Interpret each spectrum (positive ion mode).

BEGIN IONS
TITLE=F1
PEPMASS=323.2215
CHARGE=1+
323.220 100 C19H31O4+ precursor
277.216 96
125.096 91 C8H13O+
121.101 53 C9H13+
119.086 52 C9H11+
109.101 65 C8H13+
109.065 63 C7H9O+
107.086 67 C8H11+
99.081 70 C6H11O+
95.086 96 C7H11+
93.070 77 C7H9+
81.070 92 C6H9+
71.086 75
67.055 56 C5H7+
END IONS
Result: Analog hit: FA 18:3;O2 | [M+H-H2O]+ | delta +30.0106 | +CH2O. That gives C19H31O4+. Treat the relationship as a lead only. RT = 215 s

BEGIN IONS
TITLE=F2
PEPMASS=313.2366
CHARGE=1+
295.226 97 C18H31O3+ (loss of H2O)
277.216 100 C18H29O2+ (loss of 2 H2O)
121.101 27 C9H13+
119.086 25 C9H11+
109.101 32 C8H13+
107.086 24 C8H11+
99.080 27 C6H11O+
95.086 52 C7H11+
93.070 35 C7H9+
83.086 29 C6H11+
81.070 48 C6H9+
71.086 33 C5H11+
67.055 34 C5H7+
57.070 26 C4H9+
END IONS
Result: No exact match. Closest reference: FA 18:2;O3 ([M+H-H2O]+ 311.2217), shifted by +2.0157 (+H2). Ion formula C18H33O4+. Reads as two more hydrogens (a reduced form). The formula is firmer than the structure. RT = 216 s

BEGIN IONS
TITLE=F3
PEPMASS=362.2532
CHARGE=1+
209.079 25
189.112 100 C9H17O4+
171.102 19 C9H15O3+
157.122 37 C9H17O2+
155.107 19 C9H15O2+
149.060 19 C9H9O2+
139.112 62 C9H15O+
125.096 33 C8H13O+
121.101 27 C9H13+
109.101 20 C8H13+
97.101 21 C7H13+
95.086 29 C7H11+
81.070 28 C6H9+
69.070 18 C5H9+
END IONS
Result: Ion C18H36NO6+, likely [M+NH4]+ of C18H32O6; structure open. Estimated probability 0.91. RT = 217 s

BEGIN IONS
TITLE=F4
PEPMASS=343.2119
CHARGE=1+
189.112 79 C9H17O4+
163.075 81 C10H11O2+
155.107 62 C9H15O2+
137.096 51 C9H13O+
125.096 56 C8H13O+
109.101 100 C8H13+
105.034 62 C7H5O+
99.080 57 C6H11O+
97.101 38 C7H13+
95.086 88 C7H11+
93.070 39 C7H9+
81.070 37 C6H9+
71.086 46 C5H11+
67.055 42 C5H7+
END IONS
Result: The ion is C18H31O6+. Estimated probability 0.96. RT = 219 s

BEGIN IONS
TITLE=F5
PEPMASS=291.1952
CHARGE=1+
291.195 94 C18H27O3+ precursor
273.185 32 C18H25O2+ (loss of H2O)
245.190 26 C17H25O+ (loss of CH2O2)
207.138 43 C13H19O2+ (loss of C5H8O)
189.128 15 C13H17O+
179.107 18 C11H15O2+
163.112 24 C11H15O+
137.096 31 C9H13O+
109.101 21 C8H13+
95.049 26 C6H7O+
85.065 100 C5H9O+
81.070 17 C6H9+
67.055 17 C5H7+
57.070 92 C4H9+
END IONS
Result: The ion is C18H27O3+. Estimated probability 0.99. RT = 219 s

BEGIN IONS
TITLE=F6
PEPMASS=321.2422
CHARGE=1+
321.242 100 C20H33O3+ precursor
303.231 44 C20H31O2+ (loss of H2O)
261.221 41 C18H29O+ (loss of C2H4O2)
237.149 15 C14H21O3+ (loss of C6H12)
207.102 18 C12H15O3+
165.127 66 C11H17O+
109.065 19 C7H9O+
107.086 18 C8H11+
99.080 18 C6H11O+
95.086 27 C7H11+
93.070 18 C7H9+
81.070 28 C6H9+
71.086 32 C5H11+
67.055 17 C5H7+
END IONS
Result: The ion is C20H33O3+. Estimated probability 1.00. RT = 219 s

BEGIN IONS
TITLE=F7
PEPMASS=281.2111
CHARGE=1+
281.211 100 C17H29O3+ precursor
264.204 15
263.200 73 C17H27O2+ (loss of H2O)
151.112 49 C10H15O+
137.096 18 C9H13O+
109.101 21 C8H13+
99.081 32 C6H11O+
95.086 23 C7H11+
95.049 16 C6H7O+
93.070 18 C7H9+
81.070 24 C6H9+
71.086 43 C5H11+
67.055 27 C5H7+
57.070 18 C4H9+
END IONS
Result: Level 3: related to FA 18:3;O, with -CH2 (-14.0157 Da). Ion C17H29O3+, neutral C17H28O3. The link is tentative. RT = 221 s

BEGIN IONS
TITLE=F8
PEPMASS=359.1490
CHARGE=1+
189.112 5 C9H17O4+
180.074 11
179.070 100 C10H11O3+
164.079 9
163.076 87 C10H11O2+
155.107 4 C9H15O2+
122.032 6
121.028 80 C7H5O2+
109.101 6 C8H13+
106.037 4
105.034 54 C7H5O+
95.086 3
83.086 4
57.070 3
END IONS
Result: Ion C20H23O6+, likely [M+H]+ of C20H22O6; structure open. Class: Benzene and substituted derivatives. Estimated probability 0.99. RT = 221 s

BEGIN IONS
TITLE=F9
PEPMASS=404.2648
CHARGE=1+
387.239 20 C20H35O7+ (loss of NH3)
370.231 24
369.227 100 C20H33O6+ (loss of H2O + NH3)
227.128 18 C12H19O4+
201.149 26 C11H21O3+
189.112 65 C9H17O4+
171.102 15 C9H15O3+
153.091 11 C9H13O2+
125.096 54 C8H13O+
123.081 18 C8H11O+
107.086 11 C8H11+
97.101 33 C7H13+
83.086 11 C6H11+
55.055 11 C4H7+
END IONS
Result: Ion C20H38NO7+, likely [M+NH4]+ of C20H34O7; structure open. Estimated probability 0.96. RT = 221 s

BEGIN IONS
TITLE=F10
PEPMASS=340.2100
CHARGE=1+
260.173 19
259.169 100 C17H23O2+ (loss of CH7NO3)
153.091 13 C9H13O2+
139.075 9 C8H11O2+
133.101 9 C10H13+
121.101 12 C9H13+
109.101 13 C8H13+
107.085 11 C8H11+
99.080 12 C6H11O+
95.086 25 C7H11+
93.070 13 C7H9+
81.070 18 C6H9+
71.086 13 C5H11+
67.055 11 C5H7+
END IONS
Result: Ion C18H30NO5+, likely [M+NH4]+ of C18H26O5; structure open. Estimated probability 0.93. RT = 221 s

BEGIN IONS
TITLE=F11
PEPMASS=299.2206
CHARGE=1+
282.214 22
281.211 100 C17H29O3+ (loss of H2O)
264.204 11
263.200 48 C17H27O2+ (loss of 2 H2O)
163.075 22 C10H11O2+
151.112 23 C10H15O+
109.101 11 C8H13+
105.034 26 C7H5O+
99.080 15 C6H11O+
95.086 17 C7H11+
93.070 10 C7H9+
81.070 14 C6H9+
71.086 18 C5H11+
67.055 12 C5H7+
END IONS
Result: Ion C17H31O4+, likely [M+H]+ of C17H30O4; structure open. Estimated probability 0.84. RT = 221 s

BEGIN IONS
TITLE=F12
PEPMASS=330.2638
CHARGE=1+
277.216 74 C18H29O2+ (loss of 2 H2O + NH3)
173.118 67 C9H17O3+
155.107 35 C9H15O2+
125.096 36 C8H13O+
121.101 42 C9H13+
109.101 85 C8H13+
107.086 49 C8H11+
97.101 46 C7H13+
95.086 74 C7H11+
93.070 66 C7H9+
83.086 48 C6H11+
81.070 100 C6H9+
69.070 54 C5H9+
67.055 86 C5H7+
END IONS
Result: The ion is C18H36NO4+. Estimated probability 1.00. RT = 222 s

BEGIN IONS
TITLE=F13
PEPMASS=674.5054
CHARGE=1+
447.347 4
233.175 3
227.128 4
175.133 13 C9H19O3+
133.086 4
117.091 38 C6H13O2+
115.075 4 C6H11O2+
89.060 5 C4H9O2+ (*COC(C)CO)
59.050 100 C3H7O+
57.034 7 C3H5O+
END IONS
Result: [M+NH4]+ of C33H68O12: PPG (11), CC(O)COC(C)COC(C)COC(C)COC(C)COC(C)COC(C)COC(C)COC(C)COC(C)COC(C)CO. Class: Organooxygen compounds. Estimated probability 0.93. RT = 222 s.
Ranked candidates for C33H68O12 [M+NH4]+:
  PPG (11), CC(O)COC(C)COC(C)COC(C)COC(C)COC(C)COC(C)COC(C)COC(C)COC(C)COC(C)CO 0.93
  none of these 0.07

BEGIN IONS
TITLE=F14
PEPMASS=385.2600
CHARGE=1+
367.249 23 C21H35O5+ (loss of H2O)
294.214 22
293.211 100 C18H29O3+ (loss of C3H8O3)
133.101 10 C10H13+
125.096 19 C8H13O+
109.101 12 C8H13+
107.086 14 C8H11+
99.081 16 C6H11O+
99.044 11 C5H7O2+
95.086 19 C7H11+
93.070 15 C7H9+
81.070 15 C6H9+
71.086 18 C5H11+
67.055 10 C5H7+
END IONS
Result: The ion is C21H37O6+. This ion alone may not settle the call. Estimated probability 0.90. RT = 223 s

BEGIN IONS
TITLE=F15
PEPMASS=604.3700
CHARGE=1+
569.333 19 C30H49O10+ (loss of H2O + NH3)
425.343 21 C29H45O2+
399.238 30 C21H35O7+
383.206 22 C20H31O7+
227.128 100 C12H19O4+
213.112 42 C11H17O4+
189.112 40 C9H17O4+
125.096 51 C8H13O+
123.117 19 C9H15+
109.101 23 C8H13+
107.086 19 C8H11+
97.101 36 C7H13+
83.086 29 C6H11+
81.070 20 C6H9+
END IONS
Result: Ion C30H54NO11+, likely [M+NH4]+ of C30H50O11; structure open. Class: Glycerolipids. Estimated probability 0.99. RT = 225 s

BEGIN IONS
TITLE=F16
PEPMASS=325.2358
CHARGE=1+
149.060 100 C9H9O2+
133.101 6 C10H13+
121.101 8 C9H13+
119.086 6 C9H11+
109.101 8 C8H13+
107.085 8 C8H11+
105.034 74 C7H5O+
99.080 7 C6H11O+
95.086 14 C7H11+
93.070 8 C7H9+
81.070 13 C6H9+
71.086 6 C5H11+
69.070 7 C5H9+
67.055 6 C5H7+
END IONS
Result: Ion C19H33O4+, likely [M+H]+ of C19H32O4; structure open. Estimated probability 0.96. RT = 227 s

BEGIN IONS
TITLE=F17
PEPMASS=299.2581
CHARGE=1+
245.226 37 C18H29+ (loss of 3 H2O)
133.101 32 C10H13+
123.117 34 C9H15+
111.117 39 C8H15+
109.101 55 C8H13+
97.101 85 C7H13+
95.086 94 C7H11+
83.086 90 C6H11+
81.070 100 C6H9+
71.086 78 C5H11+
69.070 84 C5H9+
67.055 38 C5H7+
57.070 87 C4H9+
55.055 30 C4H7+
END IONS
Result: The ion is C18H35O3+. Class: Fatty Acyls. Estimated probability 1.00. RT = 228 s

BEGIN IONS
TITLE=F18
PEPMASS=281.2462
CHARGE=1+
245.226 24 C18H29+ (loss of 2 H2O)
147.117 27 C11H15+
133.101 31 C10H13+
111.117 34 C8H15+
109.101 46 C8H13+
97.101 78 C7H13+
95.086 73 C7H11+
83.086 89 C6H11+
81.070 76 C6H9+
71.086 41 C5H11+
69.070 100 C5H9+
67.055 33 C5H7+
57.070 58 C4H9+
55.055 38 C4H7+
END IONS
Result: The ion is C18H33O2+. Class: Fatty Acyls. Estimated probability 1.00. RT = 229 s

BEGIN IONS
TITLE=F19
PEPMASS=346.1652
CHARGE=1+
163.076 14 C10H11O2+
150.063 17
149.060 100 C9H9O2+
109.101 3
105.034 14 C7H5O+
END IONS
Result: Ion C19H24NO5+, likely [M+NH4]+ of C19H20O5; structure open. Estimated probability 0.96. RT = 229 s.
Ranked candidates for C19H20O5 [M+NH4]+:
  3-(2-benzoyloxyethoxy)propyl benzoate, O=C(OCCCOCCOC(=O)c1ccccc1)c1ccccc1 0.07
  2-(2-benzoyloxypropoxy)ethyl benzoate, CC(COCCOC(=O)c1ccccc1)OC(=O)c1ccccc1 0.06
  none of these 0.87

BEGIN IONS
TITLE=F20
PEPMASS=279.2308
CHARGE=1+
279.232 50 C18H31O2+ precursor
135.117 29 C10H15+
127.112 55 C8H15O+
123.117 18 C9H15+
121.101 29 C9H13+
109.101 46 C8H13+
109.065 20 C7H9O+
107.086 23 C8H11+
95.086 61 C7H11+
93.070 27 C7H9+
81.070 67 C6H9+
71.086 23 C5H11+
67.055 50 C5H7+
57.070 100 C4H9+
END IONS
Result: The ion is C18H31O2+. Estimated probability 1.00. RT = 231 s

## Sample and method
Organism: Homo sapiens
Mass spectrometer: Q Exactive
Extract: ethanol-water (9:1)
Method: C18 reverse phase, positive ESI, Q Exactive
Time: day 3
Material: oral cavity swab
